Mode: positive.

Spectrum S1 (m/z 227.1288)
93.0680, int 4.97
135.1165, int 8.14 = C10H15+ loss of C2H4O4
145.0998, int 4.76
149.0595, int 14.09 = C9H9O2+ loss of C3H10O2
163.1127, int 15.11 = C11H15O+ loss of CH2O2 + H2O
181.1229, int 7.38 = C11H17O2+ loss of CH2O2
209.1176, int 28.22 = C12H17O3+ loss of H2O
209.1530, int 6.04
211.0977, int 4.79 = C11H15O4+ loss of CH4
227.1295, int 100.00 = precursor
-> Ion C12H19O4+, likely [M+H]+ of C12H18O4; structure open. RT 218 s.

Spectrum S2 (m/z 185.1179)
85.0282, int 30.32 = C4H5O2+ loss of C6H12O
93.0708, int 35.28 = C7H9+ loss of C3H8O3
97.1047, int 38.18
121.1027, int 72.02 = C9H13+ loss of CH2O2 + H2O
139.1128, int 100.00 = C9H15O+ loss of CH2O2
156.0374, int 22.74
163.1148, int 23.33
169.0860, int 28.86 = C9H13O3+ loss of CH4
169.1257, int 41.11
185.1165, int 31.20
-> The ion is C10H17O3+. RT 210 s.

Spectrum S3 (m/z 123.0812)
79.0190, int 47.00 = C5H3O+ loss of C3H8
79.0547, int 23.73 = C6H7+ loss of C2H4O
81.0698, int 26.03 = C6H9+ loss of C2H2O
95.0852, int 77.20 = C7H11+ loss of CO
95.1051, int 16.82
97.0968, int 15.67
101.0501, int 16.13
105.0699, int 54.83 = C8H9+ loss of H2O
111.0373, int 16.13
123.0809, int 100.00 = precursor
-> The ion is C8H11O+. RT 139 s.

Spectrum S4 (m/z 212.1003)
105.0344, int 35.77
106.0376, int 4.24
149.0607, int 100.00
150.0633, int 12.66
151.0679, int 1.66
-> Unknown. RT 196 s.

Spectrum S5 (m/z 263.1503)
97.1038, int 9.57
107.0837, int 7.76
125.0959, int 28.22 = C8H13O+ loss of C4H10O5
143.1078, int 9.34 = C8H15O2+ loss of C4H8O4
171.1035, int 20.50 = C9H15O3+ loss of C3H8O3
189.1128, int 36.21 = C9H17O4+ loss of C3H6O2
227.1298, int 90.67 = C12H19O4+ loss of 2 H2O
227.1619, int 8.44
228.1298, int 15.76
245.1386, int 100.00 = C12H21O5+ loss of H2O
-> Ion C12H23O6+, likely [M+H]+ of C12H22O6; structure open. Likely class: Hydroxy acids and derivatives. RT 179 s.

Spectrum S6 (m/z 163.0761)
99.9680, int 1.41
105.0344, int 60.74 = C7H5O+ loss of C3H6O
106.0357, int 3.62
117.0708, int 2.05
121.0752, int 1.47
128.0254, int 1.86
131.0504, int 1.54
151.0350, int 1.47
155.8739, int 1.98
163.0762, int 100.00 = precursor
-> The ion is C10H11O2+. Possibly formed in the source. RT 238 s.

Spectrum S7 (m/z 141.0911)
79.0498, int 13.55
81.0705, int 25.59 = C6H9+ loss of C2H4O2
95.0858, int 56.35 = C7H11+ loss of CH2O2
97.0648, int 19.14 = C6H9O+ loss of C2H4O
97.1027, int 14.40 = C7H13+ loss of CO2
99.0280, int 15.70
107.0848, int 13.77
122.0988, int 13.98
123.0814, int 63.87 = C8H11O+ loss of H2O
141.0912, int 100.00 = precursor
-> The ion is C8H13O2+. RT 139 s.
Chance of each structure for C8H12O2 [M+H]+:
Dimedone, CC1(C)CC(=O)CC(=O)C1, p=8%
2,2,4,4-Tetramethylcyclobutanedione, CC1(C)C(=O)C(C)(C)C1=O, p=3%
something else, p=89%

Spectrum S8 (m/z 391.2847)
107.0891, int 6.99
121.0359, int 7.35
149.0253, int 100.00 = C8H5O3+
150.0275, int 11.11
167.0362, int 33.42 = C8H7O4+
267.1128, int 6.99
279.1535, int 7.35
279.1782, int 9.50
301.8056, int 6.81
311.3006, int 6.45
-> Ion C24H39O4+, likely [M+H]+ of C24H38O4; structure open. Likely class: Benzene and substituted derivatives. RT 504 s.

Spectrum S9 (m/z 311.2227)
125.0981, int 46.88 = C8H13O+ loss of C10H18O3
155.1089, int 47.85 = C9H15O2+ loss of C9H16O2
165.1257, int 38.82
193.1593, int 53.61 = C13H21O+ loss of C5H10O3
209.1169, int 41.77 = C12H17O3+ loss of C6H14O
211.1707, int 100.00 = C13H23O2+ loss of C5H8O2
275.2023, int 53.61 = C18H27O2+ loss of 2 H2O
293.2117, int 89.45 = C18H29O3+ loss of H2O
295.1883, int 43.09
311.2225, int 56.74
-> The ion is C18H31O4+. RT 227 s.

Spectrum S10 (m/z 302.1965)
125.0991, int 8.54
141.0874, int 11.70
183.1021, int 9.58 = C10H15O3+ loss of C5H13NO2
191.1067, int 15.78 = C12H15O2+ loss of C3H13NO3
209.1172, int 34.94 = C12H17O3+ loss of C3H11NO2
249.1474, int 25.07
267.1591, int 100.00 = C15H23O4+ loss of H2O + NH3
268.1635, int 25.02
269.1777, int 15.34
302.1949, int 14.97
-> Ion C15H28NO5+, likely [M+NH4]+ of C15H24O5; structure open. RT 185 s.

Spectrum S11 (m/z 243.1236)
133.0992, int 19.37
155.1088, int 19.76 = C9H15O2+ loss of C3H4O3
161.0978, int 27.78 = C11H13O+ loss of CH6O4
179.1073, int 31.32 = C11H15O2+ loss of CH2O2 + H2O
189.0900, int 26.12
197.1163, int 18.88
207.1038, int 23.97 = C12H15O3+ loss of 2 H2O
225.1121, int 100.00 = C12H17O4+ loss of H2O
226.1203, int 20.84
243.1252, int 53.52 = precursor
-> The ion is C12H19O5+. RT 209 s.

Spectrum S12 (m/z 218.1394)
99.0479, int 5.82
123.0810, int 6.82 = C8H11O+ loss of C2H9NO3
137.0977, int 8.69 = C9H13O+ loss of CH7NO3
155.1049, int 5.07
165.0920, int 17.64 = C10H13O2+ loss of 2 H2O + NH3
167.1087, int 5.75
183.1022, int 100.00 = C10H15O3+ loss of H2O + NH3
184.1039, int 5.38
201.1124, int 26.32 = C10H17O4+ loss of NH3
218.1382, int 4.75 = precursor
-> Ion C10H20NO4+, likely [M+NH4]+ of C10H16O4; structure open. RT 108 s.
Chance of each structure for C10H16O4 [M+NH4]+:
6,9-dioxo-decanoic acid, CC(=O)CCC(=O)CCCCC(=O)O, p=26%
2-[1-(carboxymethyl)cyclohexyl]acetic acid, O=C(O)CC1(CC(=O)O)CCCCC1, p=5%
something else, p=69%

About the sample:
Source: Homo sapiens
Mass spectrometer: maXis
Preparation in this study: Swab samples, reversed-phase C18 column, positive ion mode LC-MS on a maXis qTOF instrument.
Method: C18 column, positive mode, maXis
Material: swab, nose
Study: Surferbiome Morocco
MassIVE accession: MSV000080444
